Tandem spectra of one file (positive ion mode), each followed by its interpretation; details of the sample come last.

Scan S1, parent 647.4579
	m=647.454 i=100.0 C42H64O3P+ precursor
	m=622.904 i=7.5
	m=458.850 i=6.5
	m=441.289 i=29.1
	m=428.809 i=6.1
	m=347.176 i=39.2 C20H28O3P+
	m=291.115 i=17.7 C16H20O3P+
	m=252.117 i=7.4
	m=236.194 i=6.0
	m=147.116 i=28.3 C11H15+
	m=99.080 i=5.8
	m=92.012 i=13.1
	m=83.918 i=5.5
	m=71.085 i=7.2 C5H11+
	m=65.967 i=4.9
	m=57.070 i=29.2 C4H9+
What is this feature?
Ion C42H64O3P+, likely [M+H]+ of C42H63O3P; structure open. Class: Benzene and substituted derivatives. Confidence 0.94. It comes off at 1327 s. Collision energy 30.
Ranked candidates for C42H63O3P [M+H]+: 30% Irgafos 168, CC(C)(C)c1ccc(OP(Oc2ccc(C(C)(C)C)cc2C(C)(C)C)Oc2ccc(C(C)(C)C)cc2C(C)(C)C)c(C(C)(C)C)c1; 5% tris(3,5-ditert-butylphenyl) phosphite, CC(C)(C)c1cc(OP(Oc2cc(C(C)(C)C)cc(C(C)(C)C)c2)Oc2cc(C(C)(C)C)cc(C(C)(C)C)c2)cc(C(C)(C)C)c1; 65% other

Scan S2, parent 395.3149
	m=395.316 i=52.7 C24H43O4+ precursor
	m=237.223 i=13.3
	m=150.026 i=12.3
	m=135.117 i=16.5 C10H15+
	m=123.116 i=12.5 C9H15+
	m=121.101 i=19.5 C9H13+
	m=109.101 i=19.5 C8H13+
	m=95.085 i=27.2 C7H11+
	m=92.009 i=13.0
	m=88.888 i=10.4
	m=85.065 i=65.2 C5H9O+
	m=85.053 i=10.7
	m=83.085 i=21.3 C6H11+
	m=81.070 i=20.6 C6H9+
	m=71.085 i=11.0 C5H11+
	m=69.070 i=21.4 C5H9+
	m=67.054 i=19.0 C5H7+
	m=58.004 i=8.8
	m=57.070 i=100.0 C4H9+
Identity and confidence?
Tentative composition C24H43O4+. May be an in-source fragment. Confidence 0.81. It comes off at 1331 s. Collision energy 30.

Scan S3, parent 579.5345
	m=579.533 i=49.4 C37H71O4+ precursor
	m=576.409 i=17.8
	m=193.794 i=17.5
	m=167.159 i=15.7
	m=109.101 i=22.1 C8H13+
	m=97.101 i=18.5 C7H13+
	m=95.085 i=72.5 C7H11+
	m=92.007 i=22.2
	m=85.101 i=49.3 C6H13+
	m=83.086 i=20.8 C6H11+
	m=81.070 i=46.2 C6H9+
	m=71.085 i=67.1 C5H11+
	m=69.070 i=32.9 C5H9+
	m=67.054 i=20.0 C5H7+
	m=57.070 i=100.0 C4H9+
	m=57.068 i=12.9
Annotation?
Ion formula C37H71O4+; adduct and structure open. Class: Glycerolipids. Confidence 1.00. It comes off at 1333 s. Collision energy 30.

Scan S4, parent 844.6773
	m=184.073 i=100.0 C5H15NO4P+
	m=86.096 i=8.1 C5H12N+
What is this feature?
Fragments are those of a phosphatidylcholine. Mass fits PC 40:1, C48H94NO8P, as [M+H]+. It comes off at 1336 s. Collision energy 30.

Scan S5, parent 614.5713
	m=596.607 i=11.0
	m=579.533 i=61.8 C37H71O4+ (H2O + NH3 lost)
	m=341.305 i=100.0 C21H41O3+
	m=333.273 i=11.2
	m=313.274 i=68.6 C19H37O3+
	m=123.116 i=11.4 C9H15+
	m=109.101 i=25.7 C8H13+
	m=97.101 i=12.3 C7H13+
	m=95.085 i=40.8 C7H11+
	m=92.008 i=16.8
	m=89.059 i=14.3
	m=85.101 i=30.5 C6H13+
	m=83.085 i=12.5 C6H11+
	m=81.070 i=19.0 C6H9+
	m=71.085 i=42.3 C5H11+
	m=69.070 i=12.5 C5H9+
	m=57.070 i=52.9 C4H9+
Annotation?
Fragments are those of a diacylglycerol. Mass fits DG 16:0_18:0, C37H72O5, as [M+NH4]+. It comes off at 1336 s. Collision energy 30.

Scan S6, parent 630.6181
	m=282.278 i=12.4 C18H36NO+
	m=264.268 i=100.0 C18H34N+
	m=252.267 i=10.7 C17H34N+
Annotation?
ceramide; Cer 18:1;O2/24:1; C42H81NO3; [M+H-H2O]+. It comes off at 1337 s. Collision energy 30.

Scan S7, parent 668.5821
	m=577.515 i=9.9
	m=563.502 i=69.6 C36H67O4+ (C4H11NO2 lost)
	m=549.489 i=9.4
	m=409.329 i=32.9 C25H45O4+
	m=397.328 i=38.8
	m=395.315 i=100.0 C24H43O4+
	m=383.315 i=57.4 C23H43O4+
	m=381.299 i=32.8 C23H41O4+
	m=369.299 i=43.9 C22H41O4+
	m=265.254 i=7.7
	m=251.237 i=6.1 C17H31O+
	m=239.237 i=9.2 C16H31O+
	m=237.221 i=7.4 C16H29O+
	m=151.148 i=6.5 C11H19+
	m=149.133 i=9.4 C11H17+
	m=137.132 i=10.0 C10H17+
	m=135.116 i=22.2 C10H15+
	m=123.116 i=17.1 C9H15+
	m=121.101 i=25.3 C9H13+
	m=111.116 i=11.1 C8H15+
	m=109.101 i=27.4 C8H13+
	m=107.085 i=8.4 C8H11+
	m=97.101 i=27.9 C7H13+
	m=95.085 i=58.0 C7H11+
	m=93.070 i=8.9 C7H9+
	m=85.101 i=22.2 C6H13+
	m=85.065 i=10.9 C5H9O+
	m=83.085 i=42.1 C6H11+
	m=81.070 i=41.5 C6H9+
	m=71.085 i=36.6 C5H11+
	m=71.049 i=71.2 C4H7O+
	m=69.070 i=34.2 C5H9+
	m=67.054 i=25.2 C5H7+
	m=57.070 i=48.1 C4H9+
	m=57.034 i=5.9 C3H5O+
	m=55.054 i=12.9 C4H7+
What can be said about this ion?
Ion C40H78NO6+, likely [M+NH4]+ of C40H74O6; structure open. Class: Glycerolipids. Confidence 0.97. It comes off at 1338 s. Collision energy 30.

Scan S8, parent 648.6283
	m=282.278 i=12.3 C18H36NO+
	m=264.268 i=100.0 C18H34N+
	m=252.268 i=9.4 C17H34N+
Best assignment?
ceramide; Cer 18:1;O2/24:1; C42H81NO3; [M+H]+. It comes off at 1338 s. Collision energy 30.

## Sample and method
Sample origin: Mus musculus
Mass spectrometer: Thermo Q Exactive Orbitrap
This injection: dose: 100 uM; time: 96 h; treatment: even-chain fatty acid mix (FA 16:0, FA 16:1(9Z)); strain: 3T3-L1; genotype: wild type; material: differentiated adipocytes (cultured cells)
Project: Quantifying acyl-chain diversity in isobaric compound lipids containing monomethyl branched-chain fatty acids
